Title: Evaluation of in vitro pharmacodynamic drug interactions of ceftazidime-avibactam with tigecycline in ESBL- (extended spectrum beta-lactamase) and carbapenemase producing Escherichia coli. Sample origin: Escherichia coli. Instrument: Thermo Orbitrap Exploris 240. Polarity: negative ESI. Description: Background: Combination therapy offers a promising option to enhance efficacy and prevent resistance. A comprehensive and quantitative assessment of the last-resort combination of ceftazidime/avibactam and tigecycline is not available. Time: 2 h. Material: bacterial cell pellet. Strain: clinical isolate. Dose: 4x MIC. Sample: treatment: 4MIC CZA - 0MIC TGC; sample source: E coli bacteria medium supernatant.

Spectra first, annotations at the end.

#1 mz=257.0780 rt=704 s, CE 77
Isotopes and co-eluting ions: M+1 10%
128.0356 (999) C5H6NO3-
82.0302 (245) C4H4NO-
169.0991 (223) C8H13N2O2- loss of C2O4
84.0457 (216) C4H6NO-
127.0515 (192) C5H7N2O2-
213.0896 (190)
239.0682 (178) C10H11N2O5- loss of H2O
213.8308 (137)
#2 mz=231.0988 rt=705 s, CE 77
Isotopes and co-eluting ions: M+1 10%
115.0880 (999) C5H11N2O-
187.1095 (504) C8H15N2O3- loss of CO2
115.0040 (308) C4H3O4-
231.0980 (220) C9H15N2O5- (precursor)
92.1276 (170)
96.0369 (163)
#3 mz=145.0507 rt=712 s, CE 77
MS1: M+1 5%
83.0504 (999) C5H7O- loss of CH2O3
101.0611 (913) C5H9O2- loss of CO2
145.0510 (605) C6H9O4- (precursor)
118.0416 (223)
128.9518 (148)
#4 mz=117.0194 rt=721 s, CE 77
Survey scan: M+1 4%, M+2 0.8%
73.0296 (999) C3H5O2- loss of CO2
117.0196 (439) C4H5O4- (precursor)
99.0089 (101) C4H3O3- loss of H2O
#5 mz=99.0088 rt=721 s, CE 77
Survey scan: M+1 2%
99.0089 (999) C4H3O3- (precursor)
55.0190 (770) C3H3O- loss of CO2
83.9362 (27)
69.0636 (27)
#6 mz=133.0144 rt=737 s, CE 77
115.0040 (999) C4H3O4- loss of H2O
133.0148 (512) C4H5O5- (precursor)
71.0141 (486) C3H3O2- loss of CH2O3
97.9313 (313)
65.9821 (251)
105.0493 (239)
#7 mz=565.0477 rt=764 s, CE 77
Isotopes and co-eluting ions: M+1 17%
78.9591 (999) O3P-
323.0297 (262)
96.9693 (259) H2O4P-
158.9258 (156)
241.0121 (117) C6H10O8P-
348.2870 (64)
211.0018 (58) C5H8O7P-
524.6271 (54)
283.8789 (53)
#8 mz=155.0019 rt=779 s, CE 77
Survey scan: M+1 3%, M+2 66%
76.9701 (999) CHO2S- loss of C2H6O3
74.9865 (946)
96.9599 (844) HO4S- loss of C3H6O
141.0505 (757)
#9 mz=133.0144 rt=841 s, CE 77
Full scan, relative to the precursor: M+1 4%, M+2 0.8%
115.0039 (999) C4H3O4- loss of H2O
71.0139 (556) C3H3O2- loss of CH2O3
133.0144 (361) C4H5O5- (precursor)
72.9933 (144) C2HO3- loss of C2H4O2
43.0190 (97) C2H3O- loss of C2H2O4
89.0248 (89) C3H5O3- loss of CO2
53.0770 (41)
#10 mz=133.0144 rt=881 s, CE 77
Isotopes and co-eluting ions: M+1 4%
115.0039 (999) C4H3O4- loss of H2O
133.0144 (533) C4H5O5- (precursor)
71.0139 (452) C3H3O2- loss of CH2O3
72.9934 (128) C2HO3- loss of C2H4O2
43.0191 (115) C2H3O- loss of C2H2O4
89.0247 (92) C3H5O3- loss of CO2
53.9330 (34)
#11 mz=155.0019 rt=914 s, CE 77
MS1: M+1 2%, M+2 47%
76.9702 (999) CHO2S- loss of C2H6O3
59.0141 (618) C2H3O2- loss of CH4O3S
89.8671 (404)
#12 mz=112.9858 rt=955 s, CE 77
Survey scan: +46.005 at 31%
68.9958 (999) CF3- loss of CO2
112.9858 (233) C2F3O2- (precursor)
53.9983 (188)
72.8803 (180)
#13 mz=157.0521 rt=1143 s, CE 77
157.0520 (999) C8H5N4- (precursor)
130.0411 (717) C7H4N3- loss of HCN
59.0140 (349)
65.0148 (325) C3HN2- loss of C5H4N2
115.0307 (167)
89.0150 (108)
#14 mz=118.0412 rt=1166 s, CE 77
118.0413 (999) C6H4N3- (precursor)
65.0147 (565) C3HN2- loss of C3H3N
100.9265 (527)
91.0304 (432) C5H3N2- loss of HCN
50.0038 (406) C3N- loss of C3H4N2
64.0194 (391) C4H2N- loss of C2H2N2
52.0194 (283) C3H2N- loss of C3H2N2
77.0148 (248) C4HN2- loss of C2H3N
62.9385 (143)
108.0628 (126)
#15 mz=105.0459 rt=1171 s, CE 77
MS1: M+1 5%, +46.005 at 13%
105.0460 (999) C6H5N2- (precursor)
64.0194 (107) C4H2N- loss of C2H3N
40.0193 (60) C2H2N- loss of C4H3N
52.0047 (41)
#16 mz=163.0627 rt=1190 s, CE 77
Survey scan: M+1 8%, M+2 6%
121.0524 (999) C5H5N4- loss of C2H2O
82.0418 (407) C3H4N3- loss of C4H3NO
121.0416 (274) C6H5N2O- loss of CH2N2
41.0146 (238)
103.9070 (159)
65.0149 (158) C3HN2- loss of C4H6N2O

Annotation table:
1 (257.0780): The ion is C10H13N2O6-.
2 (231.0988): The ion is C9H15N2O5-. Class: Carboxylic acids and derivatives.
3 (145.0507): The ion is C6H9O4-.
4 (117.0194): C4H5O4-; most likely C4H6O4 as [M-H]-. No structure assigned.
Possible structures for C4H6O4 [M-H]- (probability): 0.36 Succinic acid, O=C(O)CCC(=O)O | 0.64 none of these
5 (99.0088): C4H3O3-; most likely C4H4O3 as [M-H]-. No structure assigned.
Possible structures for C4H4O3 [M-H]- (probability): 0.30 Succinic anhydride, O=C1CCC(=O)O1 | 0.03 O=C(O)C1C2OC21 (in silico) | 0.67 none of these
6 (133.0144): The ion is C4H5O5-.
7 (565.0477): Neutral formula C15H24N2O17P2 ([M-H]-); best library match Uridine diphosphate glucose, SMILES O=c1ccn(C2OC(COP(=O)(O)OP(=O)(O)OC3OC(CO)C(O)C(O)C3O)C(O)C2O)c(=O)[nH]1. A positional isomer or stereoisomer could give the same spectrum.
8 (155.0019): The ion is C3H7O5S-.
Possible structures for C3H8O5S [M-H]- (probability): 0.15 2-hydroxypropan-2-yl hydrogen sulfate, CC(C)(O)OS(=O)(=O)O | 0.06 LLQ, O=S(=O)(O)CC(O)CO | 0.79 none of these
9 (133.0144): Malic acid, C4H6O5, [M-H]-, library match (level 2). SMILES O=C(O)CC(O)C(=O)O
10 (133.0144): [M-H]-, C4H6O5, OC(=O)CC(O)C(=O)O, Malic acid [level 2]
11 (155.0019): The ion is C3H7O5S-.
Possible structures for C3H8O5S [M-H]- (probability): 0.15 methyl 2,2-dihydroxyethanesulfonate, COS(=O)(=O)CC(O)O | 0.85 none of these
12 (112.9858): C2F3O2-; most likely C2HF3O2 as [M-H]-. No structure assigned.
Possible structures for C2HF3O2 [M-H]- (probability): 0.48 Trifluoroacetic acid, O=C(O)C(F)(F)F | 0.11 2,2-difluoro-2-hydroxyacetyl fluoride, O=C(F)C(O)(F)F | 0.04 3,3,4-trifluorodioxetane, FC1OOC1(F)F | 0.37 none of these
13 (157.0521): C8H5N4-; most likely C8H6N4 as [M-H]-. No structure assigned.
Possible structures for C8H6N4 [M-H]- (probability): 0.06 [3-(cyanoamino)phenyl]cyanamide, N#CNc1cccc(NC#N)c1 | 0.06 [2-(cyanoamino)phenyl]cyanamide, N#CNc1ccccc1NC#N | 0.05 quinoxaline-2,3-diimine, N=C1N=c2ccccc2=NC1=N | 0.04 [4-(cyanoamino)phenyl]cyanamide, N#CNc1ccc(NC#N)cc1 | 0.79 none of these
14 (118.0412): C6H4N3-; most likely C6H5N3 as [M-H]-. No structure assigned.
Possible structures for C6H5N3 [M-H]- (probability): 0.07 5H-pyrrolo[2,3-b]pyrazine, c1cnc2[nH]ccc2n1 | 0.05 propane-1,1,3-tricarbonitrile, N#CCCC(C#N)C#N | 0.03 Pyrazolopyrimidine, c1cnc2ccnn2c1 | 0.85 none of these
15 (105.0459): The ion is C6H5N2-.
16 (163.0627): The ion is C7H7N4O-.
